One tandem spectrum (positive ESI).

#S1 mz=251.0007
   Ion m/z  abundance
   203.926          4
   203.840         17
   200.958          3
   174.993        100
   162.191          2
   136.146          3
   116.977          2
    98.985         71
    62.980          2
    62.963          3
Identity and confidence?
No confident match or formula. It comes off at 2719 s.

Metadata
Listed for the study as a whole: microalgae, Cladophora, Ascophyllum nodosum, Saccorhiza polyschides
MS platform: LTQ Orbitrap
Preparation in this study: Cultures with HP-20 resin, cells and resin extracted with ethyl acetate, dissolved in methanol at 1 mg/mL; ACE C18 column, water/acetonitrile with 0.1% formic acid gradient, LTQ Orbitrap, positive ESI, data-dependent MS/MS.
Extract: ethyl acetate
Strain: CCAP 940-1C
Material: microalgal culture extract
Data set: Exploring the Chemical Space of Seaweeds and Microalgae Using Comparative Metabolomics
Keywords: microalgae, seaweed, comparative metabolomics, chemical diversity
